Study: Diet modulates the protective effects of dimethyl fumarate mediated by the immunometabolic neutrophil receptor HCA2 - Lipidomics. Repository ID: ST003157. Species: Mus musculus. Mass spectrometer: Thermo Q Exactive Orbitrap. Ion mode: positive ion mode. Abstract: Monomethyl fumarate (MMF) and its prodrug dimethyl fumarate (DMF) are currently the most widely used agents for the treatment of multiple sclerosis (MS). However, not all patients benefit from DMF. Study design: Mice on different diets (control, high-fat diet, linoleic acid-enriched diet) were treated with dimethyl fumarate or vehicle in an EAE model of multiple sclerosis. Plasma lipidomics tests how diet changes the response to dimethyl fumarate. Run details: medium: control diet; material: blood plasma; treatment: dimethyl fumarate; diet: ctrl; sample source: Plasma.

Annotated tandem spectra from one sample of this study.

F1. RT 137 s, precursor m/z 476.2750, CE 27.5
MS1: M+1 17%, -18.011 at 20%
(62.0607; 19) [C2H8NO+]
(84.9433; 22)
(86.0968; 55)
(89.0602; 24) [C4H9O2+]
(91.9524; 100)
(117.9921; 19)
(275.2852; 21)
(335.2597; 47) [C21H35O3+]
(392.2183; 20)
(407.2479; 22)
(417.2423; 34) [C21H38O6P+ loss of C2H5NO]
Annotation: LPE 18:3, C23H42NO7P, [M+H]+; lysophosphatidylethanolamine by its class-specific fragments.

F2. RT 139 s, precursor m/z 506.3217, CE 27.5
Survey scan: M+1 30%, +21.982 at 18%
(86.0969; 14) [C5H12N+]
(91.9499; 3)
(104.1074; 100) [C5H14NO+]
(184.0740; 89) [C5H15NO4P+]
(323.2608; 3)
(447.1931; 7)
(488.3161; 5) [C25H47NO6P+ loss of H2O]
(506.3254; 5) [precursor]
Annotation: [M+H]+ of LPC 17:2, C25H48NO7P (rule-based lipid annotation).

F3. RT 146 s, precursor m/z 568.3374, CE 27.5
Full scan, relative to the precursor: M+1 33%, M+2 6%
(86.0967; 10) [C5H12N+]
(104.1074; 68) [C5H14NO+]
(125.0001; 3)
(184.0740; 100) [C5H15NO4P+]
(550.3306; 4) [C30H49NO6P+ loss of H2O]
(568.3412; 4) [precursor]
Annotation: Fragments are those of a lysophosphatidylcholine. Mass fits LPC 22:6, C30H50NO7P, as [M+H]+.

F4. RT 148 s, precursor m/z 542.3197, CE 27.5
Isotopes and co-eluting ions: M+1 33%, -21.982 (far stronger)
(86.0967; 23) [C5H12N+]
(104.1074; 4) [C5H14NO+]
(146.9823; 100) [C2H5NaO4P+]
(184.0739; 4)
(337.2747; 38)
(359.2569; 7)
(483.2498; 37) [C23H41NaO7P+ loss of C3H9N]
(542.3232; 7) [precursor]
Annotation: Ion formula C26H50NNaO7P+; adduct and structure open.

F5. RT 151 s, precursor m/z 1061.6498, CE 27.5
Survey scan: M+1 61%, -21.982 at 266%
(86.0967; 26) [C5H12N+]
(89.0600; 6)
(104.1074; 44) [C5H14NO+]
(133.0863; 4)
(146.9822; 78) [C2H5NaO4P+]
(184.0739; 31)
(337.2749; 23)
(359.2561; 8)
(483.2499; 100)
(494.3237; 8)
(542.3237; 57)
(568.3423; 8)
Annotation: Ion formula C52H100N2NaO14P2+; adduct and structure open. Likely class: Glycerophospholipids.

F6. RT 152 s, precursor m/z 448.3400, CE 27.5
(60.0815; 30) [C3H10N+]
(67.0546; 9) [C5H7+]
(75.0712; 9)
(81.0704; 13) [C6H9+]
(85.0287; 93) [C4H5O2+]
(91.9487; 30)
(91.9549; 18)
(93.0704; 12) [C7H9+]
(95.0862; 19) [C7H11+]
(117.8987; 9)
(121.1021; 12) [C9H13+]
(341.3527; 9)
(448.3428; 100) [precursor]
Annotation: Ion formula C27H46NO4+; adduct and structure open. Likely class: Fatty Acyls.

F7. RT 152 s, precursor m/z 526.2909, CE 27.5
(62.0604; 8) [C2H8NO+]
(67.0546; 4)
(71.0732; 4)
(79.0545; 4) [C6H7+]
(81.0702; 4)
(86.0967; 100) [C5H12N+]
(91.0545; 5) [C7H7+]
(93.0702; 6) [C7H9+]
(95.0858; 5) [C7H11+]
(105.0702; 5) [C8H9+]
(107.0861; 3)
(119.0860; 6) [C9H11+]
(125.0003; 25) [C2H6O4P+]
(163.0159; 14) [C5H8O4P+]
(181.0265; 37) [C5H10O5P+]
(184.0738; 7) [C5H15NO4P+]
(235.0379; 4)
(385.2752; 11) [C25H37O3+]
Annotation: Ion formula C27H45NO7P+; adduct and structure open. Likely class: Glycerophospholipids.

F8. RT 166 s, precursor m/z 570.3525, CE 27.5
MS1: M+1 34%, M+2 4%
(86.0967; 8) [C5H12N+]
(104.1074; 52) [C5H14NO+]
(184.0741; 100) [C5H15NO4P+]
(552.3451; 4)
(570.3585; 4) [precursor]
Annotation: [M+H]+ of LPC 22:5, C30H52NO7P (rule-based lipid annotation).

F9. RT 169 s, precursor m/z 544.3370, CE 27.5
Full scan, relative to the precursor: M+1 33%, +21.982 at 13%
(86.0967; 11) [C5H12N+]
(104.1074; 79) [C5H14NO+]
(184.0740; 100) [C5H15NO4P+]
(485.2558; 4)
(526.3323; 7) [C28H49NO6P+ loss of H2O]
(544.3414; 7) [precursor]
Annotation: Lipid: LPC 20:4 (C28H50NO7P, [M+H]+).

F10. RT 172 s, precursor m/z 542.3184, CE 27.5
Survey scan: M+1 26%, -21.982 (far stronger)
(86.0967; 16) [C5H12N+]
(104.1074; 100) [C5H14NO+]
(146.9822; 23) [C2H5NaO4P+]
(337.2744; 9)
(483.2501; 83) [C23H41NaO7P+ loss of C3H9N]
(542.3228; 5) [precursor]
Annotation: C26H50NNaO7P+; most likely C26H50NO7P as [M+Na]+. No structure assigned. Likely class: Glycerophospholipids.

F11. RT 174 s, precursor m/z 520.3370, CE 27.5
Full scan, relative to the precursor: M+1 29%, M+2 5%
(86.0966; 9) [C5H12N+]
(104.1074; 69) [C5H14NO+]
(184.0740; 100) [C5H15NO4P+]
(502.3307; 6) [C26H49NO6P+ loss of H2O]
(520.3416; 8) [precursor]
Annotation: lysophosphatidylcholine; LPC 18:2; C26H50NO7P; [M+H]+.

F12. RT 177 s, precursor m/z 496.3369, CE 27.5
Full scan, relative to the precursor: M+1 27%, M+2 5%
(86.0966; 4)
(184.0741; 100) [C5H15NO4P+]
Annotation: Ion formula C24H51NO7P+; adduct and structure open. Likely class: Glycerophospholipids.

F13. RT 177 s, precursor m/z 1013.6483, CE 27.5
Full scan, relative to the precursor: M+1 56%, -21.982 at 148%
(86.0967; 23) [C5H12N+]
(104.1073; 4)
(146.9822; 71) [C2H5NaO4P+]
(313.2744; 29)
(459.2495; 100)
(518.3235; 74)
Annotation: Ion formula C48H100N2NaO14P2+; adduct and structure open. Likely class: Glycerophospholipids.

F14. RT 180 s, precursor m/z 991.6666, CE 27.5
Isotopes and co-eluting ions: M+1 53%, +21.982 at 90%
(104.1074; 8) [C5H14NO+]
(184.0740; 100) [C5H15NO4P+]
(478.3288; 3)
(496.3417; 11)
Annotation: Ion formula C48H101N2O14P2+; adduct and structure open. Likely class: Glycerophospholipids.

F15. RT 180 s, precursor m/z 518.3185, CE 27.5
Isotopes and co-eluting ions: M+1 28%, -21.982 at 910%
(51.0274; 3)
(86.0967; 28) [C5H12N+]
(104.1074; 30) [C5H14NO+]
(146.9823; 100) [C2H5NaO4P+]
(313.2746; 53) [C19H37O3+]
(459.2496; 65) [C21H41NaO7P+ loss of C3H9N]
(518.3229; 9) [precursor]
Annotation: Tentative: LPC 16:0 (C24H50NO7P, [M+Na]+). May be an in-source fragment of F13.

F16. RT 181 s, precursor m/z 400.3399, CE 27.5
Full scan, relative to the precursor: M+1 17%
(60.0813; 14) [C3H10N+]
(85.0287; 100) [C4H5O2+]
(91.9514; 3)
(239.2373; 4)
(341.2695; 9) [C20H37O4+ loss of C3H9N]
(400.3434; 48) [precursor]
Annotation: Ion formula C23H46NO4+; adduct and structure open. Likely class: Fatty Acyls.

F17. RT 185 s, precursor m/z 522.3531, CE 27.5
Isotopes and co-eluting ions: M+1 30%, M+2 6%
(86.0967; 4)
(184.0741; 100) [C5H15NO4P+]
Annotation: Ion formula C26H53NO7P+; adduct and structure open. Likely class: Glycerophospholipids.

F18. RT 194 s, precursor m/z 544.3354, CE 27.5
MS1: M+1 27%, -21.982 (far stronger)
(53.9181; 4)
(86.0967; 16) [C5H12N+]
(104.1074; 100) [C5H14NO+]
(146.9823; 20) [C2H5NaO4P+]
(184.0739; 8)
(339.2904; 8)
(485.2656; 84)
(544.3394; 6) [precursor]
Annotation: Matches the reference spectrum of LPC 18:1: C26H52NO7P, ion [M+Na]+.

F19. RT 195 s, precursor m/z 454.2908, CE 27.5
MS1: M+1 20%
(57.0704; 4)
(62.0605; 17) [C2H8NO+]
(71.0860; 4)
(155.0112; 7) [C3H8O5P+]
(282.2800; 6) [C18H36NO+]
(313.2746; 100) [C19H37O3+]
Annotation: LPE 16:0, C21H44NO7P, [M+H]+; lysophosphatidylethanolamine by its class-specific fragments.

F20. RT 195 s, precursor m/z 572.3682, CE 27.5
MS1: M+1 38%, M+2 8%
(86.0967; 10) [C5H12N+]
(104.1074; 75) [C5H14NO+]
(184.0740; 100) [C5H15NO4P+]
(554.3619; 5) [C30H53NO6P+ loss of H2O]
(572.3730; 6) [precursor]
Annotation: Level 3: LPC 22:4 | C30H54NO7P | [M+H]+.

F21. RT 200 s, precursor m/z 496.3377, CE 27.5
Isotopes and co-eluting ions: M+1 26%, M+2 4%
(86.0967; 8) [C5H12N+]
(104.1074; 73) [C5H14NO+]
(184.0740; 100) [C5H15NO4P+]
(478.3315; 7) [C24H49NO6P+ loss of H2O]
(496.3416; 9) [precursor]
Annotation: Level 3: LPC 16:0 | C24H50NO7P | [M+H]+.

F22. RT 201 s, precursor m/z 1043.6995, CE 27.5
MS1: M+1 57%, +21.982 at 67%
(86.0968; 6) [C5H12N+]
(91.9512; 5)
(104.1074; 97) [C5H14NO+]
(184.0739; 100) [C5H15NO4P+]
(339.2908; 3)
(504.3466; 17)
(522.3574; 65)
Annotation: Ion formula C52H105N2O14P2+; adduct and structure open. Likely class: Glycerophospholipids.

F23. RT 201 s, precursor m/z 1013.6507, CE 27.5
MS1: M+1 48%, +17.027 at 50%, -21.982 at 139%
(86.0966; 9) [C5H12N+]
(89.0600; 5)
(91.9494; 10)
(104.1073; 100) [C5H14NO+]
(133.0865; 4)
(146.9821; 9) [C2H5NaO4P+]
(226.0907; 4)
(283.2647; 4) [C18H35O2+]
(313.2725; 5)
(349.7573; 4)
(381.7836; 3)
(459.1876; 6)
(459.2494; 85)
(518.3222; 40)
(530.8271; 3)
(550.2305; 3)
Annotation: Ion formula C48H100N2NaO14P2+; adduct and structure open.

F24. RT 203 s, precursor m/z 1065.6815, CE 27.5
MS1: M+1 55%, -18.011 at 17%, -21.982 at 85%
(86.0967; 13) [C5H12N+]
(104.1073; 100) [C5H14NO+]
(146.9823; 7) [C2H5NaO4P+]
(339.2923; 4)
(485.2654; 90)
(544.3393; 32)
Annotation: Ion formula C52H104N2NaO14P2+; adduct and structure open. Likely class: Glycerophospholipids.

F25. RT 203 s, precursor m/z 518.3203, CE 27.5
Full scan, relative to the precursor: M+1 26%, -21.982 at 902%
(51.0274; 4)
(86.0967; 17) [C5H12N+]
(104.1074; 100) [C5H14NO+]
(146.9822; 20) [C2H5NaO4P+]
(313.2744; 12) [C19H37O3+]
(459.2496; 88) [C21H41NaO7P+ loss of C3H9N]
(518.3235; 6) [precursor]
Annotation: [M+Na]+ of LPC 16:0, C24H50NO7P; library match, given at the level the spectrum supports. Branching and the place of the chain on the backbone are not determined. Compound class: lysophosphatidylcholine. Co-elutes with F23, which gives this ion as a fragment: possibly formed in the source.

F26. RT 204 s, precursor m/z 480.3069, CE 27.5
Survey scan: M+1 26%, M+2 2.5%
(60.0813; 4)
(62.0605; 21) [C2H8NO+]
(83.0857; 4) [C6H11+]
(86.0967; 24) [C5H12N+]
(91.9510; 6)
(104.1073; 81) [C5H14NO+]
(125.0003; 9) [C2H6O4P+]
(155.0108; 7) [C3H8O5P+]
(181.0267; 14) [C5H10O5P+]
(184.0738; 22) [C5H15NO4P+]
(240.1001; 20) [C8H19NO5P+]
(265.2540; 5) [C18H33O+]
(308.2951; 9) [C20H38NO+]
(339.2903; 100) [C21H39O3+]
Annotation: Ion formula C23H47NO7P+; adduct and structure open. Likely class: Glycerophospholipids.

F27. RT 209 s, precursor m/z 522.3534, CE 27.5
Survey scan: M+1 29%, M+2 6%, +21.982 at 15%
(86.0967; 8) [C5H12N+]
(104.1074; 76) [C5H14NO+]
(184.0740; 100) [C5H15NO4P+]
(504.3471; 6) [C26H51NO6P+ loss of H2O]
(522.3583; 9) [precursor]
Annotation: LPC 18:1, C26H52NO7P, [M+H]+; lysophosphatidylcholine by its class-specific fragments.

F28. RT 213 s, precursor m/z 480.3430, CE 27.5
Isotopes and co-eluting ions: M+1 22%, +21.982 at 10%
(60.0814; 4) [C3H10N+]
(86.0967; 29) [C5H12N+]
(91.9522; 3)
(104.1074; 91) [C5H14NO+]
(125.0004; 11) [C2H6O4P+]
(181.0268; 18) [C5H10O5P+]
(184.0739; 27) [C5H15NO4P+]
(240.1000; 21) [C8H19NO5P+]
(339.2914; 3)
(480.3466; 100) [precursor]
Annotation: Ion formula C24H51NO6P+; adduct and structure open. Likely class: Glycerophospholipids.

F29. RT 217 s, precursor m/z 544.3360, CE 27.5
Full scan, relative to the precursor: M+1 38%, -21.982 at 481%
(53.9180; 3)
(86.0967; 17) [C5H12N+]
(104.1074; 100) [C5H14NO+]
(146.9822; 18) [C2H5NaO4P+]
(184.0740; 45)
(339.2905; 8)
(485.2654; 68)
(544.3408; 7) [precursor]
Annotation: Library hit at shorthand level: LPC 18:1 | C26H52NO7P | [M+Na]+. Compound class: lysophosphatidylcholine.
